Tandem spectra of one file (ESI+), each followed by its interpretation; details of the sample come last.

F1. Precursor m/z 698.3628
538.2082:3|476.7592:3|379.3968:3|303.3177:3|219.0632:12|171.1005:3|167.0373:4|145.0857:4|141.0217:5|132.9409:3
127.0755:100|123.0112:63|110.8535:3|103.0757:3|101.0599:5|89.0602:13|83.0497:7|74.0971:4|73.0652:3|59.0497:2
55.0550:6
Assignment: Formula C39H45F2N7O3 ([M+H]+), rings plus double bonds: 20. No structure assigned. Elutes at 5.3 min.
Peak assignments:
55.0550 C4H7+
74.0971 C4H12N+
83.0497 C5H7O+
101.0599 C5H9O2+
127.0755 C7H11O2+

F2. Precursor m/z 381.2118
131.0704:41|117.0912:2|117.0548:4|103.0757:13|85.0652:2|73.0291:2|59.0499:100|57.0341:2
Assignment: Composition C17H33O9+; not identified further. Another ion of the same compound would help confirm this. (p = 0.94). Elutes at 5.3 min.
Peak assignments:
59.0499 C3H7O+
103.0757 C5H11O2+
117.0548 C5H9O3+
131.0704 C6H11O3+

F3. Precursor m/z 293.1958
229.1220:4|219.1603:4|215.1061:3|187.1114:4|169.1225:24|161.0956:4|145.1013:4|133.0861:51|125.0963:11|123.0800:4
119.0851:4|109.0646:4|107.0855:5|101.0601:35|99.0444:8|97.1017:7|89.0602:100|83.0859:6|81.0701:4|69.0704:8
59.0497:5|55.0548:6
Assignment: Ion C14H29O6+, likely [M+H]+ of C14H28O6; structure open. (p = 0.99). Elutes at 5.3 min.
Peak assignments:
55.0548 C4H7+
59.0497 C3H7O+
69.0704 C5H9+
81.0701 C6H9+
83.0859 C6H11+
89.0602 C4H9O2+
97.1017 C7H13+
99.0444 C5H7O2+
101.0601 C5H9O2+
107.0855 C8H11+
125.0963 C8H13O+
133.0861 C6H13O3+

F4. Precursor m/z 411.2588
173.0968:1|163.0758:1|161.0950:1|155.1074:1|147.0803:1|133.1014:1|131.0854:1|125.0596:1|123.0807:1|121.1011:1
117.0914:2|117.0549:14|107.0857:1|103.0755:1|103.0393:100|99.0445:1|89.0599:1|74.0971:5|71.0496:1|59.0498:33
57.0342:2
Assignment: Composition C19H39O9+; not identified further. Another ion of the same compound would help confirm this. (p = 0.91). Elutes at 5.3 min.
Peak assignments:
59.0498 C3H7O+
103.0393 C4H7O3+
117.0549 C5H9O3+

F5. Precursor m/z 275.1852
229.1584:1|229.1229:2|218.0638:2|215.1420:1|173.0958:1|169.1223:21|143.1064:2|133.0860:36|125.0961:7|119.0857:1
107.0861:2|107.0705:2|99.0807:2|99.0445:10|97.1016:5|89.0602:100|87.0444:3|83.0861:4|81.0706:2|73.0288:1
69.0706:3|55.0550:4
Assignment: Composition C14H27O5+; not identified further. (p = 1.00). Elutes at 5.3 min.
Ranked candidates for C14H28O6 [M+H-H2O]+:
O=C(CCCCCCCO)OCCOCCOCCO (in silico) 0.09
CCCCCC(O)CC(=O)OCCOCCOCCO (in silico) 0.04
none of these 0.87
Peak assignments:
55.0550 C4H7+
89.0602 C4H9O2+
97.1016 C7H13+
99.0445 C5H7O2+
125.0961 C8H13O+
133.0860 C6H13O3+
169.1223 C10H17O2+

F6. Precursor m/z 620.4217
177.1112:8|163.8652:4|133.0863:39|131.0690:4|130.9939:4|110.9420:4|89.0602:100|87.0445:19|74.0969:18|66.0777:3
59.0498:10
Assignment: Ion C28H62NO13+, likely [M+NH4]+ of C28H58O13; structure open. Likely class: Organooxygen compounds. (p = 0.92). Elutes at 5.4 min.
Peak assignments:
59.0498 C3H7O+
87.0445 C4H7O2+
89.0602 C4H9O2+
133.0863 C6H13O3+

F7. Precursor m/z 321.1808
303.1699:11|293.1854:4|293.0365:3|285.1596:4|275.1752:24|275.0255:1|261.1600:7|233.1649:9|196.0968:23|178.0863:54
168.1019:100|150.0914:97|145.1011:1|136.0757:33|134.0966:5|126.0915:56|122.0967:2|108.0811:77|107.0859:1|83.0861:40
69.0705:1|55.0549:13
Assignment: Ion C17H25N2O4+, likely [M+H]+ of C17H24N2O4; structure open. (p = 0.92). Elutes at 5.4 min.
Peak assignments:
55.0549 C4H7+
83.0861 C6H11+
108.0811 C7H10N+
126.0915 C7H12NO+
134.0966 C9H12N+
136.0757 C8H10NO+
150.0914 C9H12NO+
168.1019 C9H14NO2+
178.0863 C10H12NO2+
196.0968 C10H14NO3+
233.1649 C14H21N2O+ loss of C3H4O3
261.1600 C15H21N2O2+ loss of C2H4O2
275.1752 C16H23N2O2+ loss of CH2O2
285.1596 C17H21N2O2+ loss of 2 H2O
303.1699 C17H23N2O3+ loss of H2O

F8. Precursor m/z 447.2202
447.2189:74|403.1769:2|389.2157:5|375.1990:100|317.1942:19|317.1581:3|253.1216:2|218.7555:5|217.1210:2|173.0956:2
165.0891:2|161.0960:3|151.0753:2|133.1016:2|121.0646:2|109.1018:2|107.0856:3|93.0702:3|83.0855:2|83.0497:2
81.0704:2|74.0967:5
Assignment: Ion C19H36NaO10+, likely [M+Na]+ of C19H36O10; structure open. Likely class: Carboxylic acids and derivatives. (p = 0.92). Elutes at 5.4 min.
Ranked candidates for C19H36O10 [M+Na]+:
C=COCCOCCOCCOCCOCCOCCOCCOCCC(=O)O 0.28
none of these 0.72
Peak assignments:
317.1942 C14H30NaO6+
375.1990 C16H32NaO8+ loss of C3H4O2
389.2157 C17H34NaO8+ loss of C2H2O2
447.2189 C19H36NaO10+ (precursor)

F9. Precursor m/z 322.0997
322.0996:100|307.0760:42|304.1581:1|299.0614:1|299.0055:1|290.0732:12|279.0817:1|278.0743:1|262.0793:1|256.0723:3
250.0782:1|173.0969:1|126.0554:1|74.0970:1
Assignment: Ion C15H14F2N3O3+, likely [M+H]+ of C15H13F2N3O3; structure open. (p = 0.90). Elutes at 5.4 min.
Peak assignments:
256.0723 C13H10N3O3+ loss of C2H4F2
290.0732 C14H10F2N3O2+ loss of CH4O
307.0760 C14H11F2N3O3+•
322.0996 C15H14F2N3O3+ (precursor)

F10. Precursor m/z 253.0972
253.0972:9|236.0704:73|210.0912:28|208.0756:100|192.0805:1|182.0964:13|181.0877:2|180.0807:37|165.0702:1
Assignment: Ion C15H13N2O2+, likely [M+H]+ of C15H12N2O2; structure open. Likely class: Benzazepines. (p = 1.00). Elutes at 5.5 min.
Peak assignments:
180.0807 C13H10N+ loss of C2H3NO2
182.0964 C13H12N+ loss of C2HNO2
208.0756 C14H10NO+ loss of CH3NO
210.0912 C14H12NO+ loss of HNCO
236.0704 C15H10NO2+ loss of NH3
253.0972 C15H13N2O2+ (precursor)

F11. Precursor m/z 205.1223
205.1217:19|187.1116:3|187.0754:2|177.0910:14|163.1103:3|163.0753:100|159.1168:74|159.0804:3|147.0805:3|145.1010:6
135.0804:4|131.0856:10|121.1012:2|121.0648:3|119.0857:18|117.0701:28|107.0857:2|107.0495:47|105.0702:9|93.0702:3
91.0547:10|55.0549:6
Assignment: Composition C13H17O2+; not identified further. Likely class: Phenylpropanoic acids. (p = 1.00). Elutes at 5.5 min.
Peak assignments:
55.0549 C4H7+
91.0547 C7H7+
105.0702 C8H9+
107.0495 C7H7O+ loss of C6H10O
117.0701 C9H9+ loss of C4H8O2
119.0857 C9H11+ loss of C4H6O2
131.0856 C10H11+ loss of C3H6O2
135.0804 C9H11O+ loss of C4H6O
145.1010 C11H13+ loss of C2H4O2
159.1168 C12H15+ loss of CH2O2
163.0753 C10H11O2+ loss of C3H6
177.0910 C11H13O2+ loss of C2H4
205.1217 C13H17O2+ (precursor)

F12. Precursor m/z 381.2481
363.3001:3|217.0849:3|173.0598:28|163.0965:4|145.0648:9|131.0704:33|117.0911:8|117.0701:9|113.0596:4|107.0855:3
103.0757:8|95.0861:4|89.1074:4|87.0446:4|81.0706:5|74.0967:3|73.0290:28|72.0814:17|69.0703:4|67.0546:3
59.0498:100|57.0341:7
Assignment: Composition C18H37O8+; not identified further. (p = 1.00). Elutes at 5.5 min.
Peak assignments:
57.0341 C3H5O+
59.0498 C3H7O+
73.0290 C3H5O2+
81.0706 C6H9+
87.0446 C4H7O2+
95.0861 C7H11+
103.0757 C5H11O2+
117.0701 C9H9+
117.0911 C6H13O2+
131.0704 C6H11O3+
145.0648 C10H9O+
173.0598 C11H9O2+

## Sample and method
Source given for the study: environmental samples
Acquired on: Q Exactive HF
Preparation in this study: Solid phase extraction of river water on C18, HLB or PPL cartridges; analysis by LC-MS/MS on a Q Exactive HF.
Sample metadata: extract: PPL solid phase extraction; material: river water dissolved organic matter
Study: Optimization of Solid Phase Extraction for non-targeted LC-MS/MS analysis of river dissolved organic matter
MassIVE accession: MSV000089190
